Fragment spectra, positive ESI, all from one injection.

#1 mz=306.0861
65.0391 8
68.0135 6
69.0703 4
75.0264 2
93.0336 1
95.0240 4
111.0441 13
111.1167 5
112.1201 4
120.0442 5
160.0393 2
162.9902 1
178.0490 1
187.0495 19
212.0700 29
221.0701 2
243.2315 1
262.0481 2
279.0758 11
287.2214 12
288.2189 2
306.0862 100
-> Ion C17H12N3O3+, likely [M+H]+ of C17H11N3O3; structure open. Retention time: 531 s.
Peak assignments: 306.0862 C17H12N3O3+ precursor; 279.0758 C16H11N2O3+; 221.0701 C14H9N2O+; 212.0700 C13H10NO2+; 187.0495 C10H7N2O2+; 178.0490 C9H8NO3+; 160.0393 C9H6NO2+; 120.0442 C7H6NO+; 95.0240 C4H3N2O+; 93.0336 C6H5O+; 68.0135 C3H2NO+; 65.0391 C5H5+

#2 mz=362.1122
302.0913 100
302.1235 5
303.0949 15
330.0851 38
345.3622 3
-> Ion C20H16N3O4+, likely [M+H]+ of C20H15N3O4; structure open. Retention time: 529 s.
Peak assignments: 330.0851 C19H12N3O3+; 302.0913 C18H12N3O2+
Chance of each structure for C20H15N3O4 [M+H]+: 0.48 COC(=O)Cc1ccccc1Oc1cc(Oc2ccccc2C#N)ncn1; 0.52 other

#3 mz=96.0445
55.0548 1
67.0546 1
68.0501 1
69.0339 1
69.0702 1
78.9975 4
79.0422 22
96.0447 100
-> Ion C5H6NO+, likely [M+H]+ of C5H5NO; structure open. Retention time: 107 s.
Peak assignments: 96.0447 C5H6NO+ precursor; 79.0422 C5H5N+•
Chance of each structure for C5H5NO [M+H]+: 0.34 Pyridine-N-oxide, [O-][n+]1ccccc1; 0.22 N-cyclopenta-2,4-dien-1-ylidenehydroxylamine, ON=C1C=CC=C1; 0.44 other

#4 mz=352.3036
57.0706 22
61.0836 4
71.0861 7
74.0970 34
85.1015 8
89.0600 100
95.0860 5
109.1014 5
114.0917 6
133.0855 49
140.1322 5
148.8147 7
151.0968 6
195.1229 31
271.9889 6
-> Ion formula C18H42NO5+; adduct and structure open. Retention time: 574 s.
Peak assignments: 195.1229 C8H19O5+; 151.0968 C6H15O4+; 109.1014 C8H13+; 95.0860 C7H11+; 85.1015 C6H13+; 71.0861 C5H11+; 57.0706 C4H9+

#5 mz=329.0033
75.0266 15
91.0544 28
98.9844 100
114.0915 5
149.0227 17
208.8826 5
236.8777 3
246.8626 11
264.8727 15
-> Unknown. Retention time: 265 s.

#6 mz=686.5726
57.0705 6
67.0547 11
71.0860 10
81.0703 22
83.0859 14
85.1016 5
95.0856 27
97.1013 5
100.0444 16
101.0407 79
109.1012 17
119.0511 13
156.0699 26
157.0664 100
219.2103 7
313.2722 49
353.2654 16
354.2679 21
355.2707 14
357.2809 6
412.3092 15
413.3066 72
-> diacylglycerol; DG 16:0_24:6; C43H72O5; [M+NH4]+. Double-bond positions are not determined. Retention time: 673 s.
Peak assignments: 413.3066 C27H41O3+; 357.2809 C24H37O2+; 313.2722 C19H37O3+; 219.2103 C16H27+; 109.1012 C8H13+; 97.1013 C7H13+; 95.0856 C7H11+; 85.1016 C6H13+; 83.0859 C6H11+; 81.0703 C6H9+; 71.0860 C5H11+; 67.0547 C5H7+; 57.0705 C4H9+

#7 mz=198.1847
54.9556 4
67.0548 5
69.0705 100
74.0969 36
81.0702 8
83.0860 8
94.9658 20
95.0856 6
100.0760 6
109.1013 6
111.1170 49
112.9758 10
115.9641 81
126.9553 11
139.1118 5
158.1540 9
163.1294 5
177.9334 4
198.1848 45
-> Ion formula C12H24NO+; adduct and structure open. Retention time: 545 s.
Peak assignments: 198.1848 C12H24NO+ precursor; 158.1540 C9H20NO+; 139.1118 C9H15O+; 111.1170 C8H15+; 109.1013 C8H13+; 100.0760 C5H10NO+; 95.0856 C7H11+; 83.0860 C6H11+; 81.0702 C6H9+; 74.0969 C4H12N+; 69.0705 C5H9+; 67.0548 C5H7+

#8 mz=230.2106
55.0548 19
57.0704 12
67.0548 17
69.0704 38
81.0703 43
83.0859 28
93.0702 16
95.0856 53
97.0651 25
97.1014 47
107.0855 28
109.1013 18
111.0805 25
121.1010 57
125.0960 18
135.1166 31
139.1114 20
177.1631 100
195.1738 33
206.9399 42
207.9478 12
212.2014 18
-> Ion formula C13H28NO2+; adduct and structure open. Retention time: 502 s.
Peak assignments: 212.2014 C13H26NO+; 195.1738 C13H23O+; 177.1631 C13H21+; 135.1166 C10H15+; 125.0960 C8H13O+; 121.1010 C9H13+; 111.0805 C7H11O+; 109.1013 C8H13+; 107.0855 C8H11+; 97.1014 C7H13+; 97.0651 C6H9O+; 95.0856 C7H11+; 93.0702 C7H9+; 83.0859 C6H11+; 81.0703 C6H9+; 69.0704 C5H9+; 67.0548 C5H7+; 57.0704 C4H9+; 55.0548 C4H7+

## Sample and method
Organisms in the study include: Bacteria, Fungi
Mass spectrometer: Q Exactive Plus
Sample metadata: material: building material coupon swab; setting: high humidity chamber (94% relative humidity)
Data set: Microbial and metabolic succession on common building materials under high humidity conditions
